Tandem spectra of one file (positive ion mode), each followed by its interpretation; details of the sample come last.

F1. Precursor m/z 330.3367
81.0701(2) C6H9+; 88.0758(6); 102.0914(2); 106.0862(5); 123.1166(3) C9H15+; 124.1199(2); 125.0961(5) C8H13O+; 126.0995(3); 141.1273(13) C9H17O+; 142.1308(11); 143.1335(7); 312.3256(6) C20H42NO+; 313.1795(3); 330.3366(100) C20H44NO2+ precursor
Result: Ion formula C20H44NO2+; adduct and structure open. Confidence 0.97. RT 10.2 min.

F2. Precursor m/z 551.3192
195.0991(5) C9H16NaO3+; 253.1042(3) C11H18NaO5+; 277.1777(1) C15H26NaO3+; 303.1926(2) C17H28NaO3+; 317.1726(1) C17H26NaO4+; 321.2034(17) C17H30NaO4+; 335.1825(8) C17H28NaO5+; 407.2039(3) C20H32NaO7+; 425.2145(10) C20H34NaO8+; 443.2763(2) C25H40NaO5+; 447.2353(1) C23H36NaO7+; 461.2870(9) C25H42NaO6+; 533.3087(3) C28H46NaO8+; 551.3189(100) C28H48NaO9+ precursor
Result: Ion C28H48NaO9+, likely [M+Na]+ of C28H48O9; structure open. Confidence 0.99. RT 10.2 min.

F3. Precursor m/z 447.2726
81.0699(14) C6H9+; 93.0699(15) C7H9+; 95.0855(14) C7H11+; 105.0701(16) C8H9+; 107.0855(18) C8H11+; 109.0649(15) C7H9O+; 119.0854(16) C9H11+; 121.1013(23); 123.0805(14) C8H11O+; 145.1008(14); 149.0961(100) C10H13O+; 215.1071(22) C14H15O2+; 271.1694(36) C18H23O2+; 447.2721(32) C26H39O6+ precursor
Result: Ion formula C26H39O6+; adduct and structure open. Confidence 0.95. RT 10.3 min.

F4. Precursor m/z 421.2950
81.0701(45) C6H9+; 93.0699(51) C7H9+; 95.0492(55) C6H7O+; 95.0856(40) C7H11+; 105.0699(45) C8H9+; 107.0855(47) C8H11+; 109.0650(40) C7H9O+; 109.1012(100) C8H13+; 119.0855(47) C9H11+; 121.1011(46); 133.1012(40); 145.1012(53); 151.1122(35) C10H15O+; 159.1169(45) C12H15+
Result: Ion formula C25H41O5+; adduct and structure open. Class: Prenol lipids. Confidence 1.00. RT 10.3 min.

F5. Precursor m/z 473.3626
81.0700(26) C6H9+; 93.0697(22) C7H9+; 95.0855(35) C7H11+; 105.0699(20) C8H9+; 107.0854(32) C8H11+; 109.1013(29) C8H13+; 119.0855(21) C9H11+; 133.1010(20); 135.1168(18) C10H15+; 145.1007(20); 147.1166(19) C11H15+; 159.1171(17) C12H15+; 277.1800(25) C17H25O3+; 473.3646(100) C30H49O4+ precursor
Result: Ion formula C30H49O4+; adduct and structure open. Confidence 1.00. RT 10.3 min.

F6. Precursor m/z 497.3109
81.0700(22) C6H9+; 83.0492(40) C5H7O+; 93.0699(21) C7H9+; 107.0854(21) C8H11+; 109.1012(100) C8H13+; 145.1011(34); 151.1117(24) C10H15O+; 159.1168(23) C12H15+; 193.1586(48) C13H21O+; 205.1223(25) C13H17O2+; 229.1223(22) C15H17O2+; 303.1950(25) C19H27O3+; 393.2272(47) C22H33O6+; 461.2898(48) C27H41O6+
Result: Ion formula C27H45O8+; adduct and structure open. Confidence 0.98. RT 10.3 min.

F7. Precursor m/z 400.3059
83.0856(14) C6H11+; 85.0285(100) C4H5O2+; 89.0598(32); 98.9842(12); 101.0962(15) C6H13O+; 121.0647(40) C8H9O+; 133.0859(17); 143.0105(10); 165.0911(33) C10H13O2+; 199.0730(50); 200.0763(26); 271.1537(92) C14H23O5+; 299.1615(11); 300.1648(20)
Result: Lipid: CAR 15:1;O (C22H41NO5, [M+H]+). RT 10.4 min.

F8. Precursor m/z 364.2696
95.0859(6) C7H11+; 107.0856(12) C8H11+; 119.0856(5) C9H11+; 121.1012(5); 133.1013(6); 143.1067(100) C8H15O2+; 171.1168(6) C13H15+; 181.1222(35) C11H17O2+; 269.1897(5); 297.1839(6); 301.2145(7); 315.1959(6); 333.2052(10); 347.2213(16)
Result: Ion C18H38NO6+, likely [M+NH4]+ of C18H34O6; structure open. Confidence 0.95. RT 10.5 min.

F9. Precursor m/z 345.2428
81.0700(48) C6H9+; 93.0699(99) C7H9+; 95.0855(77) C7H11+; 119.0855(32) C9H11+; 133.1012(59); 147.1168(32) C11H15+; 153.0910(52) C9H13O2+; 159.1169(45) C12H15+; 171.1170(34) C13H15+; 173.1325(46) C13H17+; 185.1325(89) C14H17+; 199.1482(44) C15H19+; 253.1949(32) C19H25+; 345.2426(100) C22H33O3+ precursor
Result: Ion formula C22H33O3+; adduct and structure open. Confidence 1.00. RT 10.5 min.

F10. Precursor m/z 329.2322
81.0700(22) C6H9+; 85.0648(20) C5H9O+; 95.0492(39) C6H7O+; 95.0855(26) C7H11+; 111.0441(48) C6H7O2+; 113.0597(69) C6H9O2+; 115.0754(34) C6H11O2+; 127.0753(100) C7H11O2+; 129.0546(23) C6H9O3+; 135.1167(50) C10H15+; 143.0703(21) C7H11O3+; 153.1274(51) C10H17O+; 161.0811(24) C7H13O4+; 265.1798(37) C16H25O3+
Result: Ion formula C18H33O5+; adduct and structure open. Confidence 0.97. RT 10.6 min.

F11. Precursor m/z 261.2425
81.0702(20) C6H9+; 85.1015(31) C6H13+; 89.0599(100); 95.0856(20) C7H11+; 107.0703(75) C4H11O3+; 107.0856(23) C8H11+; 119.0856(21); 121.1014(18); 131.0857(19); 133.1011(20); 145.1011(33); 159.1169(25); 187.1477(32); 229.1597(18)
Result: Ion C15H33O3+, likely [M+H]+ of C15H32O3; structure open. Confidence 0.95. RT 10.7 min.
Ranked candidates for C15H32O3 [M+H]+: 0.24 2-(2-undecoxyethoxy)ethanol, CCCCCCCCCCCOCCOCCO | 0.76 something else

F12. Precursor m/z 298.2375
81.0700(14) C6H9+; 85.1010(6) C6H13+; 87.0442(33) C4H7O2+; 89.0596(7); 95.0856(26) C7H11+; 109.1010(11) C8H13+; 123.1171(10) C9H15+; 137.0960(8) C9H13O+; 189.1652(7); 245.2283(7); 253.7366(6); 263.2372(9); 266.2116(100) C16H28NO2+
Result: Ion formula C17H32NO3+; adduct and structure open. Confidence 0.99. RT 10.7 min.

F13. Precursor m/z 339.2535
95.0856(10) C7H11+; 109.1013(20) C8H13+; 119.0856(15) C9H11+; 121.1012(10); 133.1011(10); 147.0805(44) C10H11O+; 147.1169(100) C11H15+; 161.1326(25) C12H17+; 181.1225(12) C11H17O2+; 189.1275(80); 215.1797(14); 221.1539(90) C14H21O2+; 289.2162(24) C19H29O2+; 307.2273(15) C19H31O3+
Result: Ion formula C20H35O4+; adduct and structure open. Confidence 1.00. RT 10.8 min.

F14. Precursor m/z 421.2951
81.0702(42) C6H9+; 93.0701(35) C7H9+; 95.0857(39) C7H11+; 107.0854(36) C8H11+; 109.1014(48) C8H13+; 121.1012(37); 125.0962(40) C8H13O+; 133.1011(35); 145.1015(33); 149.0235(100) C8H5O3+; 223.1319(61) C13H19O3+; 327.1382(37); 383.2032(35); 421.2941(87) C25H41O5+ precursor
Result: Ion formula C25H41O5+; adduct and structure open. Confidence 0.98. RT 10.8 min.

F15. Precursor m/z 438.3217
81.0701(30) C6H9+; 95.0856(31) C7H11+; 107.0857(29) C8H11+; 119.0858(27) C9H11+; 121.1012(26); 133.1013(25); 161.1326(35) C12H17+; 283.2418(35); 318.2789(35) C21H36NO+; 343.2630(34) C23H35O2+; 378.3004(30) C23H40NO3+; 402.3008(41) C25H40NO3+; 420.3108(100) C25H42NO4+; 438.3221(50) C25H44NO5+ precursor
Result: Ion formula C25H44NO5+; adduct and structure open. Confidence 0.99. RT 10.8 min.

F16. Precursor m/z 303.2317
81.0701(36) C6H9+; 95.0856(94) C7H11+; 105.0700(31) C8H9+; 107.0855(43) C8H11+; 109.1013(40) C8H13+; 119.0855(32) C9H11+; 121.1012(52); 133.1012(32); 145.1012(47); 159.1171(30) C12H15+; 161.1326(42) C12H17+; 201.1637(59) C15H21+; 219.1746(59) C15H23O+; 303.2318(100) C20H31O2+ precursor
Result: Ion formula C20H31O2+; adduct and structure open. Confidence 1.00. RT 10.8 min.

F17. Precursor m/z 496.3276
81.0701(51) C6H9+; 95.0856(58) C7H11+; 107.0857(46) C8H11+; 118.0499(46) C4H8NO3+; 121.1013(50); 133.1015(43); 135.1168(49) C10H15+; 147.1170(43) C11H15+; 161.1325(60) C12H17+; 283.2417(54) C21H31+; 343.2636(50) C23H35O2+; 460.3065(52) C27H42NO5+; 478.3169(100) C27H44NO6+; 496.3283(43) C27H46NO7+ precursor
Result: Ion formula C27H46NO7+; adduct and structure open. Confidence 0.98. RT 10.8 min.

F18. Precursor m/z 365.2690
81.0702(5) C6H9+; 85.1014(13) C6H13+; 95.0854(6) C7H11+; 107.0857(4) C8H11+; 109.1013(9) C8H13+; 119.0855(4) C9H11+; 131.0856(4) C10H11+; 133.1013(5); 137.0962(100) C9H13O+; 137.1321(5) C10H17+; 157.1015(4); 173.1326(15) C13H17+; 185.1324(5) C14H17+; 329.2469(5) C22H33O2+
Result: Ion formula C22H37O4+; adduct and structure open. Confidence 1.00. RT 10.9 min.

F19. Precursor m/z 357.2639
81.0701(27) C6H9+; 85.0649(27) C5H9O+; 95.0492(37) C6H7O+; 95.0856(21) C7H11+; 111.0441(51) C6H7O2+; 113.0598(75) C6H9O2+; 115.0754(38) C6H11O2+; 127.0754(100) C7H11O2+; 129.0547(22) C6H9O3+; 143.0704(25) C7H11O3+; 161.0810(28) C7H13O4+; 163.1483(38) C12H19+; 181.1588(24) C12H21O+; 293.2113(38) C18H29O3+
Result: Ion C20H37O5+, likely [M+H]+ of C20H36O5; structure open. Confidence 0.82. RT 10.9 min.

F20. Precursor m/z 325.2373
81.0701(66) C6H9+; 83.0857(41) C6H11+; 93.0702(46) C7H9+; 95.0855(81) C7H11+; 107.0856(53) C8H11+; 109.1013(49) C8H13+; 113.0599(43); 119.0856(42) C9H11+; 121.1012(52); 149.1329(37) C11H17+; 229.1952(40) C17H25+; 247.2057(39); 275.2005(100) C18H27O2+; 293.2144(40)
Result: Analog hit: FA 18:2;O3 | [M+H-H2O]+ | delta +14.0157 | +CH2. That gives C19H33O4+. The scaffold is a hypothesis. RT 10.9 min.

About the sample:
Source given for the study: environmental samples
Acquired on: Q Exactive
Study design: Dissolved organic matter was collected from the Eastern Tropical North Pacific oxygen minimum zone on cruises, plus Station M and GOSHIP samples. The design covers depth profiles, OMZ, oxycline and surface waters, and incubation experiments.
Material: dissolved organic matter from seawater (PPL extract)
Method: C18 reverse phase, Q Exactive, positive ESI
Extract: solid phase extraction (PPL), methanol
Data set: Lab ETNP 2017 and 2018
